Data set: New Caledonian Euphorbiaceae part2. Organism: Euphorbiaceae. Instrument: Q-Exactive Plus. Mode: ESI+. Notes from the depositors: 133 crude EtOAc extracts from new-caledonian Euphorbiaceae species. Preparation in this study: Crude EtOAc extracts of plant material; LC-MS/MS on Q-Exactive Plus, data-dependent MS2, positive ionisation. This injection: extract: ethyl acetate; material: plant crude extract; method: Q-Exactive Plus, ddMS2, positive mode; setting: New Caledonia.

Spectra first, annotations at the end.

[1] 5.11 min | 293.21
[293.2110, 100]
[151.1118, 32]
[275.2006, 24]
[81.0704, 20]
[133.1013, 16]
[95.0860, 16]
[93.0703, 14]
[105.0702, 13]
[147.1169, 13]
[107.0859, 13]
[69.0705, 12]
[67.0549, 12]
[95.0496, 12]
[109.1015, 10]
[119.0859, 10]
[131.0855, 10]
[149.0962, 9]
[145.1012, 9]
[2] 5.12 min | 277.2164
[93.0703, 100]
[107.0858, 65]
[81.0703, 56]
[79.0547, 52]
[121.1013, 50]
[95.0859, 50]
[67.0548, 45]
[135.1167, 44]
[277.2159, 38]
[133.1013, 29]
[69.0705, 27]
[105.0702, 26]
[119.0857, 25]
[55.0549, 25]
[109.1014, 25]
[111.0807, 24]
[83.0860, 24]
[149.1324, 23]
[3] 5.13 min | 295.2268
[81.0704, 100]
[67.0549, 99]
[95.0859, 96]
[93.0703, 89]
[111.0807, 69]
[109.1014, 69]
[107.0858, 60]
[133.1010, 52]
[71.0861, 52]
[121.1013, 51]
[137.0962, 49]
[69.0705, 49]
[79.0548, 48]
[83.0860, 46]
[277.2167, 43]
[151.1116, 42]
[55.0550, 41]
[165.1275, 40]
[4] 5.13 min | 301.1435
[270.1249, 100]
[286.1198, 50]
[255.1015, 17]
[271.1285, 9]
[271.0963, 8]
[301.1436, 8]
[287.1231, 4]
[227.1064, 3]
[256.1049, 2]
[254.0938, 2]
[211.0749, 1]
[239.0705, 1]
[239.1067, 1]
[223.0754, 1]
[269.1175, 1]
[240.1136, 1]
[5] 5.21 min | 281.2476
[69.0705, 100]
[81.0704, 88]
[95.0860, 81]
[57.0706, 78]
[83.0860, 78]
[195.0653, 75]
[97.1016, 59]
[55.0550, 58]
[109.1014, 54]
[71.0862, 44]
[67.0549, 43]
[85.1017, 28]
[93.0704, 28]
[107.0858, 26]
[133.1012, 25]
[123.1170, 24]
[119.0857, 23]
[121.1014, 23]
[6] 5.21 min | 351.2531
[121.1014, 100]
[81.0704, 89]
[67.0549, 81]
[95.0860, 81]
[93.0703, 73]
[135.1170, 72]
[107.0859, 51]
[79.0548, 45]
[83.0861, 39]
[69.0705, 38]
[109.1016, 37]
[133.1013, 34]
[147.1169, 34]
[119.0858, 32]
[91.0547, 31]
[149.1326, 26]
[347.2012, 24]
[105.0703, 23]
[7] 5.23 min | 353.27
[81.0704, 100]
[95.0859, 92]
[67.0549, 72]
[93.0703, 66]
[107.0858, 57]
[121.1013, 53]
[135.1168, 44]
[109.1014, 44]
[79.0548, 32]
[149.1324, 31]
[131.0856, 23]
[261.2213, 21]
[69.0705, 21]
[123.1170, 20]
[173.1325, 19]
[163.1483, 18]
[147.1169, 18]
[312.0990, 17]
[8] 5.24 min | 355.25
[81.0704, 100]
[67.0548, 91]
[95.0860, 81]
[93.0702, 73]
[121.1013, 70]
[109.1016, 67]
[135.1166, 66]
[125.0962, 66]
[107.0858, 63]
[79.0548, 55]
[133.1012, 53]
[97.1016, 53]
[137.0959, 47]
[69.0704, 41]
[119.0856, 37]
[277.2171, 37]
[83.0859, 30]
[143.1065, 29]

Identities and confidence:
1 (293.2100): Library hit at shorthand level: FA 18:3;O2 | C18H30O4 | [M+H-H2O]+.
2 (277.2164): Peaks explained: 107.0858 C8H11+, 93.0703 C7H9+. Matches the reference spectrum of FA 18:4: C18H28O2, ion [M+H]+. Belongs to fatty acid. Co-elutes with 3, which gives this ion as a fragment: possibly formed in the source.
3 (295.2268): Peaks explained: 95.0859 C7H11+, 81.0704 C6H9+, 67.0549 C5H7+. C18H30O3, seen as [M+H]+: FA 18:3;O. The places of the oxygens and of any double bond are not determined. (fatty acid)
4 (301.1435): [M+H]+, C18H20O4, COc1cc2c(c(OC)c1)-c1cc(OC)c(OC)cc1CC2, 2,3,5,7-tetramethoxy-9,10-dihydrophenanthrene [level 2]
5 (281.2476): Level 3: C18H32O2 | [M+H]+ | FA 18:2 or isomer. Double-bond position and branching are not determined. Belongs to fatty acid.
6 (351.2531): [M+H]+ of C21H34O4. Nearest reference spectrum 10-Gingerol, CCCCCCCCCC(O)CC(=O)CCc1ccc(O)c(OC)c1; the fit is partial, so an isomer is as likely. Branching and double-bond position are not determined by this spectrum. Belongs to Benzenoids > Phenols.
7 (353.2700): Lipid MG 18:3 (C21H36O4, [M+H]+), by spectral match. Class: monoacylglycerol.
8 (355.2500): Peaks explained: 135.1166 C10H15+, 109.1016 C8H13+, 95.0860 C7H11+, 93.0702 C7H9+, 81.0704 C6H9+, 67.0548 C5H7+. C20H34O5, [M+H]+: CC1CCC2(CO)C(C(=O)O)=CCCC2C1(C)CCC(CO)CCO or an isomer (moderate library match). Class: Lipids and lipid-like molecules / Prenol lipids.
